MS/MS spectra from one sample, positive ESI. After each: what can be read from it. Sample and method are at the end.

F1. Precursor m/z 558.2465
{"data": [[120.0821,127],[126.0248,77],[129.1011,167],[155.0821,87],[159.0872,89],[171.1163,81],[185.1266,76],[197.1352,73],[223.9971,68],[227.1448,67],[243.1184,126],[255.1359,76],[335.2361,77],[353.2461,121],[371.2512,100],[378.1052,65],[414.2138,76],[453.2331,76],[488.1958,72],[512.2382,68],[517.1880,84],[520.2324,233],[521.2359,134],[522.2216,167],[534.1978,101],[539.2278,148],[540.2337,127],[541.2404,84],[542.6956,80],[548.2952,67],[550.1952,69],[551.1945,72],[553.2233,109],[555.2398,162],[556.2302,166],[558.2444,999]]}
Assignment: Formula only (level 4): C26H32FN7O6, [M+H]+. RT 5.3 min.
Fragment ions: 558.2444 C26H33FN7O6+ precursor; 540.2337 C26H31FN7O5+; 522.2216 C26H29FN7O4+; 512.2382 C25H31FN7O4+; 159.0872 C5H11N4O2+; 129.1011 C6H13N2O+; 120.0821 C5H11FNO+

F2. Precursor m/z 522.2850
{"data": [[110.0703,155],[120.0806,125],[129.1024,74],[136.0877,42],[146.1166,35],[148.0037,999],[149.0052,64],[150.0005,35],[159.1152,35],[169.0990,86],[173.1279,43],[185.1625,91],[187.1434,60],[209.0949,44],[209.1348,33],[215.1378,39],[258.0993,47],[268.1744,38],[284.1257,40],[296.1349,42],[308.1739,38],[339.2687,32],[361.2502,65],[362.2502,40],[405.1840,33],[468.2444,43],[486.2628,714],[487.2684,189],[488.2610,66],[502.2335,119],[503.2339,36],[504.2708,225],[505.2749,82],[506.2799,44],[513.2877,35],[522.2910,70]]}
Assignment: Formula C26H45NO6S, ion [M+Na]+. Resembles Taurodeoxycholic acid (CC(CCC(=O)NCCS(=O)(=O)O)C1CCC2C3CCC4CC(O)CCC4(C)C3CC(O)C12C) but not peak for peak; possibly an isomer. Alternative with the same formula: Taurochenodeoxycholic acid (CC(CCC(=O)NCCS(=O)(=O)O)C1CCC2C3C(O)CC4CC(O)CCC4(C)C3CCC12C). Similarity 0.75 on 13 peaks. RT 5.4 min.
Fragment ions: 504.2708 C26H43NNaO5S+

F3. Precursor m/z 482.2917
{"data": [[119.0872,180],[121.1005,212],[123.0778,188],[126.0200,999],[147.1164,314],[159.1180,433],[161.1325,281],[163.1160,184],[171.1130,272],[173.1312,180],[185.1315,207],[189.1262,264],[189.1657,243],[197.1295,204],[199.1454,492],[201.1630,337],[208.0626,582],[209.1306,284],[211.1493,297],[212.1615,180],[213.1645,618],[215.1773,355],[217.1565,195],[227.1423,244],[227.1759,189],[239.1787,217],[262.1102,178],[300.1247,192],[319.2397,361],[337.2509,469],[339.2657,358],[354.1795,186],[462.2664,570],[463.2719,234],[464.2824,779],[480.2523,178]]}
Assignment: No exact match. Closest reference: (((3a,7a,14a)-3,7,14-trihydroxy-24-oxocholan-24-yl)amino)ethanesulfonic acid, CC(CCC(=O)NCCS(=O)(=O)O)C1CCC2(O)C3C(O)CC4CC(O)CCC4(C)C3CCC12C ([M+H-2H2O]+ 480.2778), shifted by +2.0157 (+H2). That gives C26H44NO5S+. The formula is firmer than the structure. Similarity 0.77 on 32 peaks. RT 5.4 min.
Fragment ions: 464.2824 C26H42NO4S+; 339.2657 C24H35O+; 337.2509 C24H33O+; 319.2397 C24H31+; 300.1247 C14H22NO4S+; 262.1102 C11H20NO4S+; 239.1787 C18H23+; 227.1423 C16H19O+; 215.1773 C16H23+; 209.1306 C16H17+; 208.0626 C7H14NO4S+; 201.1630 C15H21+; 189.1657 C11H25S+; 189.1262 C13H17O+; 185.1315 C14H17+; 173.1312 C13H17+; 161.1325 C12H17+; 147.1164 C11H15+; 126.0200 C2H8NO3S+; 121.1005 C9H13+; 119.0872 C6H15S+

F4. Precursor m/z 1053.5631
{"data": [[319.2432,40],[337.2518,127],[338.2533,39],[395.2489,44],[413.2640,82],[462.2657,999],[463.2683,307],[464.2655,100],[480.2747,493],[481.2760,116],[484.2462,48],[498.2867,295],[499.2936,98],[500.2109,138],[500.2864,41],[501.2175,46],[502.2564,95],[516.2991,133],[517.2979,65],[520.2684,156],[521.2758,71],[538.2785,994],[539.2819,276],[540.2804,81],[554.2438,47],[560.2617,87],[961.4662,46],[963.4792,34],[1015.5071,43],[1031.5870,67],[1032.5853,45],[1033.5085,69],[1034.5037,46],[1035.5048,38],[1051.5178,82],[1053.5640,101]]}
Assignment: Composition C52H90N2NaO14S2+; not identified further. (p = 1.00). RT 5.5 min.

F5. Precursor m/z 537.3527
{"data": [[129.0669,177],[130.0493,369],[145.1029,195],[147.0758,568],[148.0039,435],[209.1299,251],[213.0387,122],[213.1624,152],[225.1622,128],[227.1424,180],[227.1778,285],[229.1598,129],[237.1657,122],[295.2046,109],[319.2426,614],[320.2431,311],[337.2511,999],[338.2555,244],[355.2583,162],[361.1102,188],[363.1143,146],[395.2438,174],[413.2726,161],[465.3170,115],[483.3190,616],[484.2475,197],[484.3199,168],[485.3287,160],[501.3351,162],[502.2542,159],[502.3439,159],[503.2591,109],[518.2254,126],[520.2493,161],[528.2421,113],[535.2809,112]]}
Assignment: Formula C29H48N2O7, ion [M+H]+. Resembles Gln-CA (CC(CCC(=O)NC(CCC(N)=O)C(=O)O)C1CCC2C3C(O)CC4CC(O)CCC4(C)C3CC(O)C12C) but not peak for peak; possibly an isomer. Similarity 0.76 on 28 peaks. RT 5.9 min.
Fragment ions: 501.3351 C29H45N2O5+; 483.3190 C29H43N2O4+; 465.3170 C27H45O6+; 320.2431 C16H34NO5+; 295.2046 C21H27O+; 229.1598 C16H21O+; 227.1778 C17H23+; 227.1424 C16H19O+; 225.1622 C17H21+; 213.1624 C16H21+; 209.1299 C16H17+; 147.0758 C5H11N2O3+; 130.0493 C5H8NO3+; 129.0669 C5H9N2O2+

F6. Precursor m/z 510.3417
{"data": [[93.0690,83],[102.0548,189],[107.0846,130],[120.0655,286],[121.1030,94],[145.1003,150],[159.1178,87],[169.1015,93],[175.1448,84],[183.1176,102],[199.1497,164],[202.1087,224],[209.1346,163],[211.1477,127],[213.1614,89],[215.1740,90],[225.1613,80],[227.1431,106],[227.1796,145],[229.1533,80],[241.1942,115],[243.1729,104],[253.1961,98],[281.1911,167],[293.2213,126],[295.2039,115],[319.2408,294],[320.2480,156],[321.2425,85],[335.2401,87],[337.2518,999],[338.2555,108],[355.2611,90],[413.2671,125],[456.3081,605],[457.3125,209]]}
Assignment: Formula C28H47NO7, ion [M+H]+. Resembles Thr-CA (CC(O)C(NC(=O)CCC(C)C1CCC2C3C(O)CC4CC(O)CCC4(C)C3CC(O)C12C)C(=O)O) but not peak for peak; possibly an isomer. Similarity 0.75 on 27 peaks. RT 6.2 min.
Fragment ions: 456.3081 C28H42NO4+; 243.1729 C17H23O+; 241.1942 C18H25+; 227.1796 C17H23+; 227.1431 C16H19O+; 225.1613 C17H21+; 213.1614 C16H21+; 211.1477 C16H19+; 202.1087 C9H16NO4+; 183.1176 C14H15+; 159.1178 C12H15+; 145.1003 C11H13+; 120.0655 C4H10NO3+; 107.0846 C8H11+; 102.0548 C4H8NO2+

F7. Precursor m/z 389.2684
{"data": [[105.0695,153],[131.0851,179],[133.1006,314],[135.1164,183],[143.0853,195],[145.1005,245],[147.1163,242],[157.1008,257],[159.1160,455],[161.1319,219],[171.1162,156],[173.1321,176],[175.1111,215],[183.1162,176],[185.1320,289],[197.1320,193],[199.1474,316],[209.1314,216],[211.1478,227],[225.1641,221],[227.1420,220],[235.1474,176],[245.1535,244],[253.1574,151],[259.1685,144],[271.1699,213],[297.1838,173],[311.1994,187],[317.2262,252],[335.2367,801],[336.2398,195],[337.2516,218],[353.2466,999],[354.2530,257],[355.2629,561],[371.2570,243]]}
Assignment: Composition C24H37O4+; not identified further. (p = 1.00). RT 6.3 min.
Fragment ions: 371.2570 C24H35O3+; 353.2466 C24H33O2+; 335.2367 C24H31O+; 317.2262 C24H29+; 311.1994 C21H27O2+; 271.1699 C18H23O2+; 259.1685 C17H23O2+; 245.1535 C16H21O2+; 227.1420 C16H19O+; 225.1641 C17H21+; 211.1478 C16H19+; 209.1314 C16H17+; 199.1474 C15H19+; 197.1320 C15H17+; 185.1320 C14H17+; 183.1162 C14H15+; 175.1111 C12H15O+; 173.1321 C13H17+; 171.1162 C13H15+; 161.1319 C12H17+; 159.1160 C12H15+; 157.1008 C12H13+; 147.1163 C11H15+; 145.1005 C11H13+; 143.0853 C11H11+; 135.1164 C10H15+; 133.1006 C10H13+; 131.0851 C10H11+; 105.0695 C8H9+

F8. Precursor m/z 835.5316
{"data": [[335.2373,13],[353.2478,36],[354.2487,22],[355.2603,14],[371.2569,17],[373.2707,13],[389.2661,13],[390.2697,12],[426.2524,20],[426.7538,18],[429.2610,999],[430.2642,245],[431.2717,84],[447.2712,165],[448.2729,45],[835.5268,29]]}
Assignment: Composition C48H76NaO10+; not identified further. (p = 0.97). RT 6.3 min.

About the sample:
Organism: Mus musculus
Mass spectrometer: maXis
Study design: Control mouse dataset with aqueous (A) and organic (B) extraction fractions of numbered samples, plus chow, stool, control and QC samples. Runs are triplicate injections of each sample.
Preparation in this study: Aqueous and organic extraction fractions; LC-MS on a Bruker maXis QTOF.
Extract: aqueous
Project: Mouse dataset
Repository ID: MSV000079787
